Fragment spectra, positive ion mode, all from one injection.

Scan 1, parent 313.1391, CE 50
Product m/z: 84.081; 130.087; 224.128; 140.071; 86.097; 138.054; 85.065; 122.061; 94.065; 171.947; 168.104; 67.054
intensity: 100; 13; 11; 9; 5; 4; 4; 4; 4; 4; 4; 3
ann: C5H10N+; C6H12NO2+; C12H18NO3+ (C2H3NO3 lost); C7H10NO2+; C5H12N+; C7H8NO2+; C5H9O+; C7H8NO+; -; -; -; -
Call: Ion formula C14H21N2O6+; adduct and structure open. Class: Carboxylic acids and derivatives. Retention 14.5 min.

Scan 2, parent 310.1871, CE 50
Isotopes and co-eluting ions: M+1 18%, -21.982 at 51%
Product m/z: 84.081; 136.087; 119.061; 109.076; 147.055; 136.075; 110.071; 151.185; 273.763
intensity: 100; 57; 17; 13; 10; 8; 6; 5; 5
ann: C5H10N+; C7H10N3+; C7H7N2+; C6H9N2+; C8H7N2O+; C8H10NO+; C5H8N3+; -; -
Call: Likely formula C14H23N5O3 ([M+H]+, ion C14H24N5O3+). Class: Carboxylic acids and derivatives. Retention 13.5 min.
Chance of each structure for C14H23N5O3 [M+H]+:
  NCCCCC(NC(=O)C(N)Cc1ccc(N)nc1)C(=O)O (in silico): 18%
  other: 82%

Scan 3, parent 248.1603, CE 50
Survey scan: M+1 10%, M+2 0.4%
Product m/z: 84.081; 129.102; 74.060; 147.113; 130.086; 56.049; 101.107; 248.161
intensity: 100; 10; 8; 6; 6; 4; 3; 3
ann: C5H10N+; C6H13N2O+; -; C6H15N2O2+; C6H12NO2+; C3H6N+; C5H13N2+; C10H22N3O4+ (precursor)
Call: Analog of Lysyl-serine (NCCCCC(N)C(=O)NC(CO)C(=O)O); mass difference +14.0157, +CH2. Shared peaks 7, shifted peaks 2. Likely C10H21N3O4, observed as [M+H]+. Likely change: one more CH2 (methylated form or homolog). Retention 14.0 min.

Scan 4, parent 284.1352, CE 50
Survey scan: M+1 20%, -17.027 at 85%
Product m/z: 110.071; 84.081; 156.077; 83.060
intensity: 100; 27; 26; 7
ann: C5H8N3+; C5H10N+; C6H10N3O2+; C4H7N2+
Call: Likely formula C11H17N5O4 ([M+H]+, ion C11H18N5O4+). Retention 13.6 min.

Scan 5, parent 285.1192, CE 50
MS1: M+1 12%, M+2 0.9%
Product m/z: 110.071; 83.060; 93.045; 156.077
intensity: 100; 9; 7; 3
ann: C5H8N3+; C4H7N2+; C5H5N2+; -
Call: Likely formula C11H16N4O5 ([M+H]+, ion C11H17N4O5+). Class: Carboxylic acids and derivatives. Retention 13.5 min.
Chance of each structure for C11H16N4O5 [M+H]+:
  Glutamylhistidine, NC(CCC(=O)O)C(=O)NC(Cc1c[nH]cn1)C(=O)O: 23%
  other: 77%

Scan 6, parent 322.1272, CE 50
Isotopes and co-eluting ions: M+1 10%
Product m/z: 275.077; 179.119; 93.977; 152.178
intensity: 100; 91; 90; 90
ann: C10H14KN5O2+•; -; -; -
Call: Likely formula C12H21N5O3 ([M+K]+, ion C12H21KN5O3+). Class: Carboxylic acids and derivatives. Another ion of the same compound would help confirm this. Retention 17.0 min.

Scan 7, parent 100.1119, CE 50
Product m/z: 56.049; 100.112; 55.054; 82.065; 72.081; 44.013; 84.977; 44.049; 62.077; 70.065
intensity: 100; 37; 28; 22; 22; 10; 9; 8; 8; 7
ann: C3H6N+ (C3H8 lost); C6H14N+ (precursor); C4H7+ (C2H7N lost); -; C4H10N+ (C2H4 lost); -; -; C2H6N+ (C4H8 lost); -; C4H8N+ (C2H6 lost)
Call: Likely formula C6H13N ([M+H]+, ion C6H14N+). Retention 18.4 min.
Chance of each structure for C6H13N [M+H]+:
  Cyclohexylamine, NC1CCCCC1: 20%
  4-Methylpiperidine, CC1CCNCC1: 8%
  Hexamethyleneimine, C1CCCNCC1: 3%
  other: 69%

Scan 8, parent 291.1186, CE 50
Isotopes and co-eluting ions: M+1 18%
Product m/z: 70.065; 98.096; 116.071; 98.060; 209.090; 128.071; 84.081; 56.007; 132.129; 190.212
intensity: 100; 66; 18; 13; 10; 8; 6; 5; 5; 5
ann: C4H8N+; C6H12N+; C5H10NO2+; C5H8NO+; -; C6H10NO2+; C5H10N+; -; -; -
Call: C11H19N2O7+ fits the precursor and fragments; [M+H]+ of C11H18N2O7. Structure not assigned. Retention 14.6 min.

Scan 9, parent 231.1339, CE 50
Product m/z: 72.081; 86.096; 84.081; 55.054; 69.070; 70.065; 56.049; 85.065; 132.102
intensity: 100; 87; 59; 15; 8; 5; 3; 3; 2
ann: C4H10N+; C5H12N+; C5H10N+; C4H7+; C5H9+; C4H8N+; -; -; -
Call: Ion formula C10H19N2O4+; adduct and structure open. Class: Carboxylic acids and derivatives. Retention 14.0 min.

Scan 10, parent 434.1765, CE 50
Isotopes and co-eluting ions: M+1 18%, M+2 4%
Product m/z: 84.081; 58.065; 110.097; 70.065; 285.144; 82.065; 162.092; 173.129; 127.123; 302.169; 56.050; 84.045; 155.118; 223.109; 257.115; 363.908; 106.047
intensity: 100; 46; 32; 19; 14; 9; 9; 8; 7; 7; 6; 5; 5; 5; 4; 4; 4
ann: C5H10N+; C3H8N+; C7H12N+; C4H8N+; C13H21N2O5+; C5H8N+; C10H12NO+; C8H17N2O2+; C7H15N2+; -; C3H6N+; C4H6NO+; C8H15N2O+; -; -; -; -
Call: Level 4: C17H27N3O10 | [M+H]+. Retention 15.0 min.

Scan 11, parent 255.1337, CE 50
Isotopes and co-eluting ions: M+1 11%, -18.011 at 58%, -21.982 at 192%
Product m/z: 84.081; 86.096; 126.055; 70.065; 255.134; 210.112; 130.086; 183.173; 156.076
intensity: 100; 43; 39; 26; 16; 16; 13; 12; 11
ann: C5H10N+; C5H12N+; C6H8NO2+; C4H8N+; C12H19N2O4+ (precursor); C11H16NO3+ (CH3NO lost); C6H12NO2+; -; -
Call: Ion formula C12H19N2O4+; adduct and structure open. Class: Carboxylic acids and derivatives. Retention 16.5 min.
Chance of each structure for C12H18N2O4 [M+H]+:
  Pyridosine, Cc1cc(=O)c(O)cn1CCCCC(N)C(=O)O: 13%
  other: 87%

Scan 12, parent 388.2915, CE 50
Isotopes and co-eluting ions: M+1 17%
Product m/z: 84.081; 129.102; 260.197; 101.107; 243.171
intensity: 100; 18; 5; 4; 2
ann: C5H10N+; C6H13N2O+; C12H26N3O3+; -; -
Call: Ion formula C18H38N5O4+; adduct and structure open. Retention 15.7 min.

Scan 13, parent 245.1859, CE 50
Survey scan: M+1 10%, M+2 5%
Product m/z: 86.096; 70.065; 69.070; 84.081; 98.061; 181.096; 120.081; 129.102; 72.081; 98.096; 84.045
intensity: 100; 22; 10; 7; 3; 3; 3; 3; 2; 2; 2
ann: C5H12N+; C4H8N+; C5H9+; C5H10N+; -; -; C8H10N+; C6H13N2O+; C4H10N+; -; -
Call: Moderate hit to H-Leu-Ile-OH, CCC(C)C(NC(=O)C(N)CC(C)C)C(=O)O; C12H24N2O3 as [M+H]+. The formula is firmer than the structure. Belongs to Organic acids and derivatives / Carboxylic acids and derivatives. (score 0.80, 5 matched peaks). Retention 15.4 min.

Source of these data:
Species: Escherichia coli
Mass spectrometer: Thermo Orbitrap Exploris 240
Material: culture supernatant
Strain: clinical isolate
Dose: 4x MIC
Time: 0 h
Study: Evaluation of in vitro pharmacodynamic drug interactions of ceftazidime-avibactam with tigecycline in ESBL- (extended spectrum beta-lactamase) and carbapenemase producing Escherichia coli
